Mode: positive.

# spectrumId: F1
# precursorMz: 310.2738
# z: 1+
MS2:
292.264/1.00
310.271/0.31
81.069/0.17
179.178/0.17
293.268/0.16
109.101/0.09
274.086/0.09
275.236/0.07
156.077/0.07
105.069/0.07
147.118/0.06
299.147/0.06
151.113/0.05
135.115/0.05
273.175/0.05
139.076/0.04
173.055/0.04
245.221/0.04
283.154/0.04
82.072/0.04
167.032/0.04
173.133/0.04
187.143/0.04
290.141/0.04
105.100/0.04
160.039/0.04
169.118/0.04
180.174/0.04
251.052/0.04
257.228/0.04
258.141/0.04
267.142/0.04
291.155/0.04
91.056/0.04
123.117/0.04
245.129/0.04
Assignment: Ion formula C19H36NO2+; adduct and structure open. Observed at 392 s.
Peak assignments: 81.069 C6H9+ | 109.101 C8H13+ | 139.076 C8H11O2+ | 275.236 C19H31O+ (H2O + NH3 lost) | 292.264 C19H34NO+ (H2O lost) | 310.271 C19H36NO2+ precursor

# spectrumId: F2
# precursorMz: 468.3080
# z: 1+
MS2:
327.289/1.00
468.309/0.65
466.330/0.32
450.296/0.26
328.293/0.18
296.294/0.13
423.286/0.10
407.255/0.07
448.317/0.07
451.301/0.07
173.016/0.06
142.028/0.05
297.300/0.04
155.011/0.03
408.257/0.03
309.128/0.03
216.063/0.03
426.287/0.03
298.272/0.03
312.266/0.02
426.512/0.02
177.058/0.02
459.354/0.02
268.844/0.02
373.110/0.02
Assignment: [M+H]+ of LPE 17:0, C22H46NO7P (rule-based lipid annotation). The spectrum gives chain length, not branching or attachment site. Observed at 473 s.
Peak assignments: 296.294 C19H38NO+ | 327.289 C20H39O3+ | 407.255 C20H40O6P+ (C2H7NO lost) | 423.286 C21H44O6P+ (CH3NO lost) | 468.309 C22H47NO7P+ precursor

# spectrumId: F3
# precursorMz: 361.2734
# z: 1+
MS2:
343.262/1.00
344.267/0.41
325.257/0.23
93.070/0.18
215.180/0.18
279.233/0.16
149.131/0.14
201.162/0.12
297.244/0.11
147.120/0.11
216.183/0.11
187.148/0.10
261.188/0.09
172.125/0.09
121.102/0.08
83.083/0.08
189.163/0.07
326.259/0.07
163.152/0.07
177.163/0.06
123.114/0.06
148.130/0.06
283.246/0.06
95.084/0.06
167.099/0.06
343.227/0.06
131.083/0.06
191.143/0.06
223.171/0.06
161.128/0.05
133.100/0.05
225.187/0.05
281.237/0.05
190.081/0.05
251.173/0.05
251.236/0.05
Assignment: Ion formula C23H37O3+; adduct and structure open. Observed at 371 s.
Peak assignments: 93.070 C7H9+ | 121.102 C9H13+ | 133.100 C10H13+ | 149.131 C11H17+ | 177.163 C13H21+ | 187.148 C14H19+ | 189.163 C14H21+ | 191.143 C13H19O+ | 215.180 C16H23+ | 343.262 C23H35O2+ (H2O lost)

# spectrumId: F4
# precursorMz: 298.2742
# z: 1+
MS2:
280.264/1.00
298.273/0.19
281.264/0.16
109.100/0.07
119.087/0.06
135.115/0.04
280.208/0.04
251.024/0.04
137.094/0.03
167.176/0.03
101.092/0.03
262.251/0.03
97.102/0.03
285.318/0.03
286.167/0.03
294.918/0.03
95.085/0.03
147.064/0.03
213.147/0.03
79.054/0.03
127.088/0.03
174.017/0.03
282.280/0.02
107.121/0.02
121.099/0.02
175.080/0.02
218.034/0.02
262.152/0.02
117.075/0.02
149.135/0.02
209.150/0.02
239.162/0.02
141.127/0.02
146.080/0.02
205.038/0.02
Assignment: Ion formula C18H36NO2+; adduct and structure open. Observed at 393 s.
Peak assignments: 280.264 C18H34NO+ (H2O lost) | 298.273 C18H36NO2+ precursor

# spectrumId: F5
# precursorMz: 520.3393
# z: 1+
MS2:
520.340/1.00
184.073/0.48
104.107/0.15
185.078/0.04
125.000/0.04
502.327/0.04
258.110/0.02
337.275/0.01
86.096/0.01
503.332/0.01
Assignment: [M+H]+ of LPC 18:2, C26H50NO7P (rule-based lipid annotation). Observed at 432 s.
Peak assignments: 104.107 C5H14NO+ | 125.000 C2H6O4P+ | 184.073 C5H15NO4P+ | 502.327 C26H49NO6P+ (H2O lost) | 520.340 C26H51NO7P+ precursor

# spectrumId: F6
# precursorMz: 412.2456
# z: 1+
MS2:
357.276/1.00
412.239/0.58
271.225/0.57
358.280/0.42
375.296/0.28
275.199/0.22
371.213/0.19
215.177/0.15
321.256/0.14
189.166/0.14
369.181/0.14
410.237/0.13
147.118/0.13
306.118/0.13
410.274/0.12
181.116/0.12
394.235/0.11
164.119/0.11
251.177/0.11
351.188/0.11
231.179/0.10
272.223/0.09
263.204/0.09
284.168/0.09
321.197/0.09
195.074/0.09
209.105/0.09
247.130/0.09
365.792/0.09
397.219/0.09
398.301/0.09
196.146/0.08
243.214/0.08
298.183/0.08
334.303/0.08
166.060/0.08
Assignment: Lipid: LPE 13:0 (C18H38NO7P, [M+H]+). Observed at 365 s.
Peak assignments: 164.119 C11H16O+• | 251.177 C12H28O3P+ | 321.256 C17H38O3P+ (CHNO4 lost) | 394.235 C18H37NO6P+ (H2O lost)

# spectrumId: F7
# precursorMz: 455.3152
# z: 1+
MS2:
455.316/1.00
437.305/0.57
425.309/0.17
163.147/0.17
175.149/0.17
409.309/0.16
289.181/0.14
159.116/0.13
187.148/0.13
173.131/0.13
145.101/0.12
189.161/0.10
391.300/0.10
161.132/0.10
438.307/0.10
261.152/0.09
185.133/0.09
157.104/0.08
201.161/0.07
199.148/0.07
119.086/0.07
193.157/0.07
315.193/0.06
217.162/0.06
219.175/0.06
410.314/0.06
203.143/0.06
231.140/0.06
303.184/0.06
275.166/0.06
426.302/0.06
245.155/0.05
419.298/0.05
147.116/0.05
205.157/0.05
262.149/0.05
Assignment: Ion formula C29H43O4+; adduct and structure open. Observed at 329 s.
Peak assignments: 119.086 C9H11+ | 145.101 C11H13+ | 147.116 C11H15+ | 159.116 C12H15+ | 161.132 C12H17+ | 163.147 C12H19+ | 185.133 C14H17+ | 187.148 C14H19+ | 199.148 C15H19+ | 203.143 C14H19O+ | 219.175 C15H23O+ | 289.181 C18H25O3+ | 391.300 C28H39O+ (CH2O2 + H2O lost) | 409.309 C28H41O2+ (CH2O2 lost) | 437.305 C29H41O3+ (H2O lost) | 455.316 C29H43O4+ precursor

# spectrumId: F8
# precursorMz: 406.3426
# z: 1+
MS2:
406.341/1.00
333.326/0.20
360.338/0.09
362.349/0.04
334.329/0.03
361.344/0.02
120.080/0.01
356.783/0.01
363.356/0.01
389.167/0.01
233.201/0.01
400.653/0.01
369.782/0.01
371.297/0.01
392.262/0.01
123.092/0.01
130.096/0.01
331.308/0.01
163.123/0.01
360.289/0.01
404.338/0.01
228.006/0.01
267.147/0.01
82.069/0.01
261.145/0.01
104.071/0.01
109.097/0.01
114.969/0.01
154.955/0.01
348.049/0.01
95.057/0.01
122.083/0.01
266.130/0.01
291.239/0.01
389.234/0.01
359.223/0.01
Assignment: C24H44N3O2+; most likely C24H43N3O2 as [M+H]+. No structure assigned. Likely class: Carboxylic acids and derivatives. Observed at 416 s.
Peak assignments: 120.080 C8H10N+ | 333.326 C22H41N2+ (C2H3NO2 lost) | 360.338 C23H42N3+ (CH2O2 lost) | 406.341 C24H44N3O2+ precursor

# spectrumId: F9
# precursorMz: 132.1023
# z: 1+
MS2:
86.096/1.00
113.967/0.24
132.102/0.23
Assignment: C6H14NO2+; most likely C6H13NO2 as [M+H]+. No structure assigned. Likely class: Carboxylic acids and derivatives. Observed at 421 s.
Ranked candidates for C6H13NO2 [M+H]+: Leucine, CC(C)CC(N)C(=O)O (49%) | Isoleucine, CCC(C)C(N)C(=O)O (11%) | none of these (40%)
Peak assignments: 86.096 C5H12N+ (CH2O2 lost) | 132.102 C6H14NO2+ precursor

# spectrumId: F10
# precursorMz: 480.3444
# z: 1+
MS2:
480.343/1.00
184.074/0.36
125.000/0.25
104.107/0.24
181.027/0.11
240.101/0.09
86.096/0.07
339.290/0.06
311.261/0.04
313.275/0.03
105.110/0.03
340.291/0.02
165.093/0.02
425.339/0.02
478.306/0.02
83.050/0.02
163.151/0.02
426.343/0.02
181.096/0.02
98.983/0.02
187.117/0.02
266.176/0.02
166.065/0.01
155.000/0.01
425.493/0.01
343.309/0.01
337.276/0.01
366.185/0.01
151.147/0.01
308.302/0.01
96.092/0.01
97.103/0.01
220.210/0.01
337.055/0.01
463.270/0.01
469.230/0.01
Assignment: C24H51NO6P+; most likely C24H50NO6P as [M+H]+. No structure assigned. Likely class: Glycerophospholipids. Observed at 466 s.
Peak assignments: 86.096 C5H12N+ | 98.983 H4O4P+ | 104.107 C5H14NO+ | 125.000 C2H6O4P+ | 184.074 C5H15NO4P+ | 311.261 C22H33N+• | 339.290 C21H39O3+ | 425.339 C22H50O5P+ (C2HNO lost) | 480.343 C24H51NO6P+ precursor

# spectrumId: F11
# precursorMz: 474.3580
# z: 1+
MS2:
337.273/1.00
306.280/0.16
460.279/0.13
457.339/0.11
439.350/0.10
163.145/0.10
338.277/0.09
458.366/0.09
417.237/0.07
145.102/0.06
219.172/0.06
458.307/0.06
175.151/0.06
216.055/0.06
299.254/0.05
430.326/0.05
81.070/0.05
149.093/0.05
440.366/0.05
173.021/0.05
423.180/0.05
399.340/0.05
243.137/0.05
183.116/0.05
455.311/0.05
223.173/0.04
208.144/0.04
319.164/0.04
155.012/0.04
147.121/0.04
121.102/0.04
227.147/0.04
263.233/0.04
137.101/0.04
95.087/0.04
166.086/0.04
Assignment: Ion formula C29H48NO4+; adduct and structure open. Observed at 431 s.
Peak assignments: 81.070 C6H9+ | 145.102 C11H13+ | 183.116 C14H15+ | 243.137 C16H19O2+ | 306.280 C20H36NO+ | 337.273 C21H37O3+

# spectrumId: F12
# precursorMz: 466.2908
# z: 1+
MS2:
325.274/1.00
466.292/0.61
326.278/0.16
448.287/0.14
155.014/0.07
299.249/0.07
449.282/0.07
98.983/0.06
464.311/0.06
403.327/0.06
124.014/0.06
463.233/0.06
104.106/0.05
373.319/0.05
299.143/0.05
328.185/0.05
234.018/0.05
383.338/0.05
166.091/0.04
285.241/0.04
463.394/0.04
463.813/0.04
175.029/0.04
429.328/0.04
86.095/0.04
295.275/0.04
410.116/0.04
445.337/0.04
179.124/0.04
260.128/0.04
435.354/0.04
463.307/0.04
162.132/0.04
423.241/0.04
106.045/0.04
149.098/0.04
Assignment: Level 3: LPE 17:1 | C22H44NO7P | [M+H]+. Observed at 436 s.
Peak assignments: 285.241 C17H33O3+ | 325.274 C20H37O3+ | 466.292 C22H45NO7P+ precursor

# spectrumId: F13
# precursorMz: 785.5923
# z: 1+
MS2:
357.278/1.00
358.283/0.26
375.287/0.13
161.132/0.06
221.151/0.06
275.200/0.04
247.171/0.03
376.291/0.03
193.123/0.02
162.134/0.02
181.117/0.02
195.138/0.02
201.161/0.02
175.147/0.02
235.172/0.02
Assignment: Neutral formula C24H40O4 ([2M+H]+); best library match Hyodeoxycholic acid, SMILES CC(CCC(=O)O)C1CCC2C3CC(O)C4CC(O)CCC4(C)C3CCC12C. Alternative with the same formula: CC(CCC(=O)O)C1CCC2C3CCC4CC(O)CC(O)C4(C)C3CCC12C. Class: Lipids and lipid-like molecules > Steroids and steroid derivatives. Observed at 350 s.
Peak assignments: 161.132 C12H17+ | 175.147 C13H19+ | 193.123 C12H17O2+ | 195.138 C12H19O2+ | 275.200 C18H27O2+ | 357.278 C24H37O2+

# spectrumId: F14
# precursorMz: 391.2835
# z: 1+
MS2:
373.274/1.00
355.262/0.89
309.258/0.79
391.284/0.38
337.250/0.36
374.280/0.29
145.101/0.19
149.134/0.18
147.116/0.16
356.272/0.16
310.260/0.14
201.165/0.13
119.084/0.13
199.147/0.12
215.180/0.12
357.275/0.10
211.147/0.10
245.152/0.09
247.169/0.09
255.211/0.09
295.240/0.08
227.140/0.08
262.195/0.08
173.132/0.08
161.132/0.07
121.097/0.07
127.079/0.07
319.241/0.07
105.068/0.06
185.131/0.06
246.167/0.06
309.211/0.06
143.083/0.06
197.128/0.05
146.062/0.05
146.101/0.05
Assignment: Level 3: C24H38O4 | [M+H]+ | 12-Ketolithocholic acid or isomer | C1CC2C3CCC4CC(O)CCC4(C)C3CC(=O)C2(C)C1C(C)CCC(=O)O. (Lipids and lipid-like molecules / Steroids and steroid derivatives). Observed at 372 s.
Peak assignments: 145.101 C11H13+ | 161.132 C12H17+ | 199.147 C15H19+ | 215.180 C16H23+ | 247.169 C16H23O2+ | 309.258 C23H33+ (CH6O4 lost) | 319.241 C24H31+ (H8O4 lost) | 355.262 C24H35O2+ (2 H2O lost) | 373.274 C24H37O3+ (H2O lost) | 391.284 C24H39O4+ precursor

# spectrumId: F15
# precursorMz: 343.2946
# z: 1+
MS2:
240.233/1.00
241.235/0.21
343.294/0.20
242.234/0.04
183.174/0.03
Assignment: Ion formula C19H39N2O3+; adduct and structure open. Likely class: Carboxylic acids and derivatives. Observed at 333 s.
Peak assignments: 240.233 C15H30NO+

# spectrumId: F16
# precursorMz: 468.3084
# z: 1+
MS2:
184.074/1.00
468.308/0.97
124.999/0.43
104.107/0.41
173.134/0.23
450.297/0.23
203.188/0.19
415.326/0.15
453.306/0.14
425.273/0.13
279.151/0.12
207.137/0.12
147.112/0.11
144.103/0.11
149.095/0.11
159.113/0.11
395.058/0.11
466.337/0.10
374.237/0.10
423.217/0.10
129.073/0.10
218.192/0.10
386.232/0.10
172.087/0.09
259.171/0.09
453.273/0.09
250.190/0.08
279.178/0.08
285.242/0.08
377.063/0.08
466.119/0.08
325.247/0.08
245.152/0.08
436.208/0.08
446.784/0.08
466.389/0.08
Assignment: Lipid: LPC 14:0 (C22H46NO7P, [M+H]+). Observed at 399 s.
Peak assignments: 104.107 C5H14NO+ | 124.999 C2H6O4P+ | 149.095 C10H13O+ | 184.074 C5H15NO4P+ | 285.242 C17H33O3+ | 450.297 C22H45NO6P+ (H2O lost) | 468.308 C22H47NO7P+ precursor

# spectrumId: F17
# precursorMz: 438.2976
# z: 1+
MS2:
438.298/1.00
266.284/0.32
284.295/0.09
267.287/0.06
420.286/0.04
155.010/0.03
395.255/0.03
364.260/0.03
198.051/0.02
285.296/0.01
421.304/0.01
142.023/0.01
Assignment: Tentative: LPE O-16:1 (C21H44NO6P, [M+H]+). (ether lysophosphatidylethanolamine). Observed at 463 s.
Peak assignments: 155.010 C3H8O5P+ | 266.284 C18H36N+ | 284.295 C18H38NO+ | 364.260 C18H39NO4P+ (C3H6O2 lost) | 420.286 C21H43NO5P+ (H2O lost) | 438.298 C21H45NO6P+ precursor

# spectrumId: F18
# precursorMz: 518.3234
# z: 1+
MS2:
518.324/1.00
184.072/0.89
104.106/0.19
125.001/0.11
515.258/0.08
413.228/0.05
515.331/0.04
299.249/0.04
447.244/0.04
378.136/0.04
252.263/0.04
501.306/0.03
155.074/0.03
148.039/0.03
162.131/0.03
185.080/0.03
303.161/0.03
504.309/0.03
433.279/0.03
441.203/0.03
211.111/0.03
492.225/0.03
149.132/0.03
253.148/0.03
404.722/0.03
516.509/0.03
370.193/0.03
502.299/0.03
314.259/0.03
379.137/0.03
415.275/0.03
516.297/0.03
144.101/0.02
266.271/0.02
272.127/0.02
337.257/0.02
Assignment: Fragments are those of a lysophosphatidylcholine. Mass fits LPC 18:3, C26H48NO7P, as [M+H]+. Observed at 407 s.
Peak assignments: 104.106 C5H14NO+ | 184.072 C5H15NO4P+ | 518.324 C26H49NO7P+ precursor

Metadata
Source: Mus musculus
Mass spectrometer: Bruker impact HD (Q-TOF)
Preparation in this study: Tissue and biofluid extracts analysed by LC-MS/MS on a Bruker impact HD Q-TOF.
Sample metadata: time: embryonic day 17.5
Title: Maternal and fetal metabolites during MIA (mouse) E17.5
